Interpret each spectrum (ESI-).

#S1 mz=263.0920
{263.0920, 100}[precursor] {245.0814, 59}[C14H13O4-] {207.0653, 53}[C11H11O4-] {221.0812, 52}[C12H13O4-] {137.0595, 26} {127.0387, 24} {109.0644, 14} {203.0705, 13}[C12H11O3-] {201.0913, 8}[C13H13O2-] {220.0736, 8}[C12H12O4-•] {151.0390, 8} {135.0438, 7} {109.0278, 7} {124.9868, 7} {178.0263, 6}[C9H6O4-•] {107.0487, 6} {163.0751, 6} {125.0229, 6} {91.0538, 5} {219.1023, 5}[C13H15O3-] {191.1066, 5}[C12H15O2-] {71.0486, 5} {248.0683, 5} {123.0435, 5} {202.0625, 4} {217.0870, 4}[C13H13O3-] {186.0680, 4} {177.0907, 4} {99.0437, 4} {59.0124, 4} {111.0434, 4} {121.0645, 3} {166.0261, 3} {169.0489, 3} {159.0801, 3} {218.0478, 2}
Result: The ion is C14H15O5-.

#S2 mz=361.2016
{315.1948, 100}[C20H27O3-] {312.9026, 20} {211.9728, 17} {300.0048, 16} {81.0889, 15}
Result: The ion is C21H29O5-.

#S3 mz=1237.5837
{503.3371, 100}[C30H47O6-] {483.1710, 95}[C19H31O14-] {113.0230, 45} {131.0336, 39} {615.2139, 33} {337.1136, 28}[C13H21O10-] {555.1924, 25} {423.1505, 12}[C17H27O12-] {277.0922, 12}[C11H17O8-] {379.1240, 9}[C15H23O11-] {163.0599, 8} {687.2357, 8} {143.0335, 7} {205.0706, 6}[C8H13O6-] {101.0227, 6} {145.0493, 5} {409.1351, 5}[C16H25O12-] {127.0386, 4} {335.0977, 4} {103.0385, 4} {361.1147, 4} {469.1537, 3} {125.0228, 3} {89.0227, 3} {1191.5676, 3}
Result: C58H93O28-; most likely C57H92O26 as [M+HCOO]-. No structure assigned. Likely class: Prenol lipids.

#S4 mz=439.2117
{218.0940, 100}[C13H14O3-•] {161.0232, 62} {246.0892, 40}[C14H14O4-•] {273.1494, 10}[C17H21O3-] {193.0860, 9}[C11H13O3-] {230.0942, 8} {247.0972, 7}[C14H15O4-] {297.1482, 5}[C19H21O3-] {262.0842, 5} {282.1255, 4} {326.1153, 4} {325.1075, 4} {258.1256, 3} {341.1384, 3} {367.1177, 3}
Result: C26H31O6-; most likely C26H32O6 as [M-H]-. No structure assigned. Likely class: Isocoumarins and derivatives.
Ranked candidates for C26H32O6 [M-H]-: CCCCCc1cc2cc(O)cc(Oc3c(O)cc(OC)cc3CCCCC)c2c(=O)o1: 0.30; other: 0.70
